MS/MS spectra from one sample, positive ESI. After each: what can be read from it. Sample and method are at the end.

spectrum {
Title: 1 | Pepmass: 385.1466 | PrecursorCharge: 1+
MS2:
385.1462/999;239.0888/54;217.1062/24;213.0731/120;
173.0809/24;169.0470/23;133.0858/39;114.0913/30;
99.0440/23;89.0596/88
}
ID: Likely formula C16H26O9 ([M+Na]+, ion C16H26NaO9+). Retention 3.7 min.
Assigned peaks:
385.1462 = C16H26NaO9+ precursor
239.0888 = C10H16NaO5+
217.1062 = C10H17O5+
213.0731 = C8H14NaO5+
173.0809 = C8H13O4+
169.0470 = C6H10NaO4+
99.0440 = C5H7O2+
89.0596 = C4H9O2+

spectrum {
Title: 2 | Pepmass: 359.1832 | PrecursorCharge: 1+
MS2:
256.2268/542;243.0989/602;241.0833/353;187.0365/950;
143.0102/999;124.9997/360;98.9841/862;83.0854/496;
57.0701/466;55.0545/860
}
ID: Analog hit: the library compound | CCCCOCCOP(=O)(OCCOCCCC)OCCOCCC(C)O | [M+H]+ | delta -56.0626 | -C4H8. That gives C14H31O8P ([M+H]+). Treat the relationship as a lead only. Retention 3.8 min.
Assigned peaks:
243.0989 = C8H20O6P+
241.0833 = C8H18O6P+
187.0365 = C4H12O6P+
143.0102 = C2H8O5P+
124.9997 = C2H6O4P+
98.9841 = H4O4P+
83.0854 = C6H11+
57.0701 = C4H9+
55.0545 = C4H7+

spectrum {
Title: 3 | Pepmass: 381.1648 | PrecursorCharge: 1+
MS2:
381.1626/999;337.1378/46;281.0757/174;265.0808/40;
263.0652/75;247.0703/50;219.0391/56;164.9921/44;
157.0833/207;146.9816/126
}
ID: Likely formula C14H31O8P ([M+Na]+, ion C14H31NaO8P+). Retention 3.8 min.
Assigned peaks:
381.1626 = C14H31NaO8P+ precursor
337.1378 = C12H27NaO7P+ loss of C2H4O
281.0757 = C8H19NaO7P+
265.0808 = C8H19NaO6P+
263.0652 = C8H17NaO6P+
247.0703 = C8H17NaO5P+
219.0391 = C6H13NaO5P+
164.9921 = C2H7NaO5P+
157.0833 = C6H14NaO3+
146.9816 = C2H5NaO4P+

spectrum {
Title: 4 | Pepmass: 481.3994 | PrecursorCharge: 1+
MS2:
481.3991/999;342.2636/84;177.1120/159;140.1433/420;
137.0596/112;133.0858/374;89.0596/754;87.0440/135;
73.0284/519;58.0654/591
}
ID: Likely formula C28H52N2O4 ([M+H]+, ion C28H53N2O4+). Likely class: Fatty Acyls. Retention 4.0 min.
Structure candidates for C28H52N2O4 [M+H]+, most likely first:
Bis(2,2,6,6-tetramethyl-4-piperidyl)sebacate, CC1(C)CC(OC(=O)CCCCCCCCC(=O)OC2CC(C)(C)NC(C)(C)C2)CC(C)(C)N1 0.13
CC1(C)CC(OC(=O)C(CCCCCCCC(=O)O)C2CC(C)(C)NC(C)(C)C2)CC(C)(C)N1 0.03
other 0.84
Assigned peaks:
481.3991 = C28H53N2O4+ precursor
342.2636 = C19H36NO4+
140.1433 = C9H18N+
137.0596 = C8H9O2+
87.0440 = C4H7O2+
73.0284 = C3H5O2+
58.0654 = C3H8N+

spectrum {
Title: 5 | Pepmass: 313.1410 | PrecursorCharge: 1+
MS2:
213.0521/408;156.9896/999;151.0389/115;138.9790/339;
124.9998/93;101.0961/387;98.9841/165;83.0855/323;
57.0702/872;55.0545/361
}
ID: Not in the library, but it fragments like Bis(2-butoxyethyl) hydrogen phosphate (CCCCOCCOP(=O)(O)OCCOCCCC) offset by +13.9793 = +O -H2. Likely C12H25O7P, observed as [M+H]+. The link is tentative. Retention 4.1 min.
Assigned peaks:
213.0521 = C6H14O6P+
156.9896 = C2H6O6P+
101.0961 = C6H13O+
98.9841 = H4O4P+
83.0855 = C6H11+
57.0702 = C4H9+
55.0545 = C4H7+

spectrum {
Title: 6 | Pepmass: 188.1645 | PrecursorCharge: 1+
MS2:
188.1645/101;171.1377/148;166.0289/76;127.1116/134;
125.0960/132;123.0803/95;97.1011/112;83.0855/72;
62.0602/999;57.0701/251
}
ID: Likely formula C10H21NO2 ([M+H]+, ion C10H22NO2+). Retention 4.1 min.
Structure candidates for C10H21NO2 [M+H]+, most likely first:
NAE 8:0, CCCCCCCC(=O)NCCO 0.49
other 0.51
Assigned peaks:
188.1645 = C10H22NO2+ precursor
171.1377 = C10H19O2+ loss of NH3
127.1116 = C8H15O+ loss of C2H7NO
125.0960 = C8H13O+ loss of C2H9NO
97.1011 = C7H13+ loss of C3H9NO2
83.0855 = C6H11+
62.0602 = C2H8NO+
57.0701 = C4H9+

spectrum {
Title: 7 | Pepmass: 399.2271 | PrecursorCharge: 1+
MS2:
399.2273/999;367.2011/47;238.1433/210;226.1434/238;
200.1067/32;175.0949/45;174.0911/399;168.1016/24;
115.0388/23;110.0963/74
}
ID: Mitragynine, C23H30N2O4, [M+H]+, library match (level 2). SMILES CCC1CN2CCc3c([nH]c4cccc(OC)c34)C2CC1C(=COC)C(=O)OC A positional isomer or stereoisomer could give the same spectrum. Retention 4.3 min.
Assigned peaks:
399.2273 = C23H31N2O4+ precursor
367.2011 = C22H27N2O3+ loss of CH4O
238.1433 = C13H20NO3+
226.1434 = C12H20NO3+
200.1067 = C13H14NO+
174.0911 = C11H12NO+
168.1016 = C9H14NO2+
110.0963 = C7H12N+

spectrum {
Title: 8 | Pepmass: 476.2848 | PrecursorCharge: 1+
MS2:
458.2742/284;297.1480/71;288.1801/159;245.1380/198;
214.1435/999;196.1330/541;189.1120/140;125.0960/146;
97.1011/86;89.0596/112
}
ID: Tentative composition C23H42NO9+. Retention 4.3 min.
Assigned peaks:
458.2742 = C23H40NO8+ loss of H2O
288.1801 = C14H26NO5+
245.1380 = C12H21O5+
214.1435 = C11H20NO3+
196.1330 = C11H18NO2+
189.1120 = C9H17O4+
125.0960 = C8H13O+
97.1011 = C7H13+
89.0596 = C4H9O2+

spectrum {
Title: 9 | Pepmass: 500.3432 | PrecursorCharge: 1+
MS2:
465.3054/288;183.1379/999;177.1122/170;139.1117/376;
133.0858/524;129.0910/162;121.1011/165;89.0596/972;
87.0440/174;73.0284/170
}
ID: Likely formula C23H46O10 ([M+NH4]+, ion C23H50NO10+). Retention 4.4 min.
Assigned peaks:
465.3054 = C23H45O9+ loss of H2O + NH3
183.1379 = C11H19O2+
177.1122 = C8H17O4+
139.1117 = C9H15O+
129.0910 = C7H13O2+
121.1011 = C9H13+
89.0596 = C4H9O2+
87.0440 = C4H7O2+
73.0284 = C3H5O2+

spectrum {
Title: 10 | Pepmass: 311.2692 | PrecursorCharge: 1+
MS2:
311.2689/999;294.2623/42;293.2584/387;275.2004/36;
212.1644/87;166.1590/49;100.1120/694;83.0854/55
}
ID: Composition C18H35N2O2+; not identified further. Retention 4.4 min.
Assigned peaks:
311.2689 = C18H35N2O2+ precursor
293.2584 = C18H33N2O+ loss of H2O
212.1644 = C12H22NO2+ loss of C6H13N
166.1590 = C11H20N+
100.1120 = C6H14N+
83.0854 = C6H11+

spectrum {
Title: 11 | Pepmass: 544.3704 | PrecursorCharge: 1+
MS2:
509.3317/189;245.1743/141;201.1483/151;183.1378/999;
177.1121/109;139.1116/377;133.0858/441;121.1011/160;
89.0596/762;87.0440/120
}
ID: Likely formula C25H50O11 ([M+NH4]+, ion C25H54NO11+). Retention 4.4 min.
Assigned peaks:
509.3317 = C25H49O10+ loss of H2O + NH3
245.1743 = C13H25O4+
201.1483 = C11H21O3+
183.1378 = C11H19O2+
177.1121 = C8H17O4+
139.1116 = C9H15O+
121.1011 = C9H13+
89.0596 = C4H9O2+
87.0440 = C4H7O2+

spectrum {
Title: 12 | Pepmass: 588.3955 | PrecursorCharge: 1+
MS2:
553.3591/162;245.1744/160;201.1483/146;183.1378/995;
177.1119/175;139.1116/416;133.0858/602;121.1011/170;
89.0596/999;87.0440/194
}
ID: Likely formula C27H54O12 ([M+NH4]+, ion C27H58NO12+). Retention 4.5 min.
Assigned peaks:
553.3591 = C27H53O11+ loss of H2O + NH3
245.1744 = C13H25O4+
201.1483 = C11H21O3+
183.1378 = C11H19O2+
177.1119 = C8H17O4+
139.1116 = C9H15O+
121.1011 = C9H13+
89.0596 = C4H9O2+
87.0440 = C4H7O2+

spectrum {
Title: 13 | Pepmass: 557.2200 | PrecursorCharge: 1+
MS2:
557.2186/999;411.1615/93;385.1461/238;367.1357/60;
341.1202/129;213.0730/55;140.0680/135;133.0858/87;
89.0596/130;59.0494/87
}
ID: Likely formula C24H38O13 ([M+Na]+, ion C24H38NaO13+). Retention 4.5 min.
Assigned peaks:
557.2186 = C24H38NaO13+ precursor
411.1615 = C18H28NaO9+
385.1461 = C16H26NaO9+
367.1357 = C16H24NaO8+
341.1202 = C14H22NaO8+
213.0730 = C8H14NaO5+
89.0596 = C4H9O2+
59.0494 = C3H7O+

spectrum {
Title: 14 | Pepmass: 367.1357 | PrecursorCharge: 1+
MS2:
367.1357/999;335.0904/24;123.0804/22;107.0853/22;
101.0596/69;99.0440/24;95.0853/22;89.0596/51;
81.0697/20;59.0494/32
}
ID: Likely formula C16H24O8 ([M+Na]+, ion C16H24NaO8+). Retention 4.5 min.
Assigned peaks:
367.1357 = C16H24NaO8+ precursor
123.0804 = C8H11O+
107.0853 = C8H11+
101.0596 = C5H9O2+
99.0440 = C5H7O2+
95.0853 = C7H11+
89.0596 = C4H9O2+
81.0697 = C6H9+
59.0494 = C3H7O+

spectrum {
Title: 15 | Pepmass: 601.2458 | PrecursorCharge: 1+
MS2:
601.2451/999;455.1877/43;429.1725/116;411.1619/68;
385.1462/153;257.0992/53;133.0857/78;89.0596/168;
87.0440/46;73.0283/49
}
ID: Likely formula C26H42O14 ([M+Na]+, ion C26H42NaO14+). Retention 4.6 min.
Structure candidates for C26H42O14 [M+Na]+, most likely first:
O=C(O)CCCCC(=O)OCCOCCOC(=O)CCCCC(=O)OCCOCCOC(=O)CCCCC(=O)O (in silico) 0.09
O=C(CCCCC(=O)OCCOC(=O)CCCCC(=O)OCCOC(=O)CCCCC(=O)OCCO)OCCO (in silico) 0.03
other 0.88
Assigned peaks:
601.2451 = C26H42NaO14+ precursor
455.1877 = C20H32NaO10+
429.1725 = C18H30NaO10+
411.1619 = C18H28NaO9+
385.1462 = C16H26NaO9+
257.0992 = C10H18NaO6+
89.0596 = C4H9O2+
87.0440 = C4H7O2+
73.0283 = C3H5O2+

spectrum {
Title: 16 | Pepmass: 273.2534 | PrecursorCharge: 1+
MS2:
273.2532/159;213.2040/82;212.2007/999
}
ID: Composition C15H33N2O2+; not identified further. Retention 4.6 min.
Assigned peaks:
273.2532 = C15H33N2O2+ precursor
212.2007 = C13H26NO+ loss of C2H7NO

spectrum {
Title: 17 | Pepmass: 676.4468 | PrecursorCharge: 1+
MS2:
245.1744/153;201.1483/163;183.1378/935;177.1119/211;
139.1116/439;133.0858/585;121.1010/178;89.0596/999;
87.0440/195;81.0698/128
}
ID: Likely formula C31H62O14 ([M+NH4]+, ion C31H66NO14+). Retention 4.6 min.
Assigned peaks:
245.1744 = C13H25O4+
201.1483 = C11H21O3+
183.1378 = C11H19O2+
177.1119 = C8H17O4+
139.1116 = C9H15O+
121.1010 = C9H13+
89.0596 = C4H9O2+
87.0440 = C4H7O2+
81.0698 = C6H9+

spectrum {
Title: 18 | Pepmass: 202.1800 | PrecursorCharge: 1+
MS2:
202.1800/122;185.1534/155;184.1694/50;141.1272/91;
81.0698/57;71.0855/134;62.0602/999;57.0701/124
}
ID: Composition C11H24NO2+; not identified further. Retention 4.6 min.
Assigned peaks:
202.1800 = C11H24NO2+ precursor
185.1534 = C11H21O2+ loss of NH3
184.1694 = C11H22NO+ loss of H2O
141.1272 = C9H17O+ loss of C2H7NO
81.0698 = C6H9+
71.0855 = C5H11+
62.0602 = C2H8NO+
57.0701 = C4H9+

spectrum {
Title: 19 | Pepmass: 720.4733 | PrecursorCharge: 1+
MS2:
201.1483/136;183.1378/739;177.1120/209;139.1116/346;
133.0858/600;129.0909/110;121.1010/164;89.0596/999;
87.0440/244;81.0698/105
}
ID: Likely formula C33H66O15 ([M+NH4]+, ion C33H70NO15+). Retention 4.6 min.
Assigned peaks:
201.1483 = C11H21O3+
183.1378 = C11H19O2+
177.1120 = C8H17O4+
139.1116 = C9H15O+
129.0909 = C7H13O2+
121.1010 = C9H13+
89.0596 = C4H9O2+
87.0440 = C4H7O2+
81.0698 = C6H9+

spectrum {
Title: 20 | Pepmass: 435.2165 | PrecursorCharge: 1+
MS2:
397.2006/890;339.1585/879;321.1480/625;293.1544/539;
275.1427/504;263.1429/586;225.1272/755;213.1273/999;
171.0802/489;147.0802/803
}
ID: [M+H]+ of C24H31FO6. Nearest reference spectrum Triamcinolone acetonide, CC1(C)OC2CC3C4CCC5=CC(=O)C=CC5(C)C4(F)C(O)CC3(C)C2(C(=O)CO)O1; the fit is partial, so an isomer is as likely. Could also be CC1(C)OC2CC3C4CC=C5CC(=O)C=CC5(C)C4(F)C(O)CC3(C)C2(C(=O)CO)O1. Retention 4.6 min.
Assigned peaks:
339.1585 = C21H23O4+ loss of C3H9FO2
321.1480 = C21H21O3+
293.1544 = C17H22FO3+
263.1429 = C16H20FO2+
225.1272 = C16H17O+
171.0802 = C12H11O+
147.0802 = C10H11O+

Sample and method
Source given for the study: built environment
Instrument: Q Exactive
Sample: setting: research building; method: C18 positive ESI Q Exactive Plus; extract: 50% ethanol; material: linoleum surface swab; surface location: floor_by_exit
Dataset: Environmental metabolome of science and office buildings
Keywords: built environment
Accession: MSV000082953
